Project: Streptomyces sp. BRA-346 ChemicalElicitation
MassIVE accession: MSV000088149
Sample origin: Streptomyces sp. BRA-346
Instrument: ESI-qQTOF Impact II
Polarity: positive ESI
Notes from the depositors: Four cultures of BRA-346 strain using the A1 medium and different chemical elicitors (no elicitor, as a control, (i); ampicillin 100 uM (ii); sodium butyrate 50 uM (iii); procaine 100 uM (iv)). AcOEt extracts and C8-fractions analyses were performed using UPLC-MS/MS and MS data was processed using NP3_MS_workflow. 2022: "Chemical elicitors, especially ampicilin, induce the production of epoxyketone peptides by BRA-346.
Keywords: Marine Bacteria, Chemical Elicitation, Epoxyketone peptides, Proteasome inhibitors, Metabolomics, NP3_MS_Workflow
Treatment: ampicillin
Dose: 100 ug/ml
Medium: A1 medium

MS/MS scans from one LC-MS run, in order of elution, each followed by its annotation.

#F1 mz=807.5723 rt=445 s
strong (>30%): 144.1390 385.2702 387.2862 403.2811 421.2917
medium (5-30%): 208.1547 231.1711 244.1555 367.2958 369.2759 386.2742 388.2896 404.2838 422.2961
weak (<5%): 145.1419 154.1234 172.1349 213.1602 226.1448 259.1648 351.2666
Unassigned.

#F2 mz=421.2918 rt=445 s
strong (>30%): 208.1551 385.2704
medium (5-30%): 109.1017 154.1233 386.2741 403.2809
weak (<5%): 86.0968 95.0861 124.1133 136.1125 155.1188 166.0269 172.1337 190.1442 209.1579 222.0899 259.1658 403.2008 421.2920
C20H41N2O7+; most likely C20H40N2O7 as [M+H]+. No structure assigned. Class: Carboxylic acids and derivatives.
Annotated peaks: 86.0968 C5H12N+; 109.1017 C8H13+; 154.1233 C9H16NO+; 208.1551 C9H22NO4+; 259.1658 C12H23N2O4+ (C8H18O3 lost); 385.2704 C20H37N2O5+ (2 H2O lost); 403.2809 C20H39N2O6+ (H2O lost); 421.2920 precursor

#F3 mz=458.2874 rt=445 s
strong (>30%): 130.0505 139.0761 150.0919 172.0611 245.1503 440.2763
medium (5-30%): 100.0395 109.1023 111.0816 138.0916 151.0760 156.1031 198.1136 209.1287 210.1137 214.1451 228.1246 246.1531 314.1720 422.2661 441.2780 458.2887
C22H40N3O7+; most likely C22H39N3O7 as [M+H]+. No structure assigned.
Annotated peaks: 100.0395 C4H6NO2+; 109.1023 C8H13+; 111.0816 C7H11O+; 130.0505 C5H8NO3+; 138.0916 C8H12NO+; 139.0761 C8H11O2+; 150.0919 C9H12NO+; 151.0760 C9H11O2+; 156.1031 C8H14NO2+; 172.0611 C7H10NO4+; 198.1136 C10H16NO3+; 209.1287 C11H17N2O2+; 210.1137 C11H16NO3+; 214.1451 C11H20NO3+; 228.1246 C11H18NO4+; 245.1503 C11H21N2O4+; 314.1720 C14H24N3O5+ (C8H16O2 lost); 422.2661 C22H36N3O5+ (2 H2O lost); 440.2763 C22H38N3O6+ (H2O lost); 458.2887 precursor

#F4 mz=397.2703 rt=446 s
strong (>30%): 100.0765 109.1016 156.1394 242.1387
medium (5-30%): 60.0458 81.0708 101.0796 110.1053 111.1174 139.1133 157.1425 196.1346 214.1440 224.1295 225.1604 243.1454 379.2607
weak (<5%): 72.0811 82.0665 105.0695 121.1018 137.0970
Composition C21H37N2O5+; not identified further.
Annotated peaks: 81.0708 C6H9+; 100.0765 C5H10NO+; 109.1016 C8H13+; 111.1174 C8H15+; 139.1133 C9H15O+; 156.1394 C9H18NO+; 196.1346 C11H18NO2+; 214.1440 C11H20NO3+ (C10H17NO2 lost); 224.1295 C12H18NO3+ (C9H19NO2 lost); 225.1604 C12H21N2O2+ (C9H16O3 lost); 242.1387 C12H20NO4+ (C9H17NO lost); 379.2607 C21H35N2O4+ (H2O lost)

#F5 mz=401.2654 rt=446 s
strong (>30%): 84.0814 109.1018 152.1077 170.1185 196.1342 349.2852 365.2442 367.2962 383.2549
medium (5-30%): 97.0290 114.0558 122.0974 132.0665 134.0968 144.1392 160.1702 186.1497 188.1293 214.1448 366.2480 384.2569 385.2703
Composition C20H37N2O6+; not identified further. Class: Carboxylic acids and derivatives.
Annotated peaks: 84.0814 C5H10N+; 97.0290 C5H5O2+; 109.1018 C8H13+; 114.0558 C5H8NO2+; 122.0974 C8H12N+; 132.0665 C5H10NO3+; 134.0968 C9H12N+; 144.1392 C8H18NO+; 152.1077 C9H14NO+; 160.1702 C9H22NO+; 170.1185 C9H16NO2+; 186.1497 C10H20NO2+; 188.1293 C9H18NO3+; 196.1342 C11H18NO2+; 214.1448 C11H20NO3+ (C9H17NO3 lost); 365.2442 C20H33N2O4+ (2 H2O lost); 383.2549 C20H35N2O5+ (H2O lost)
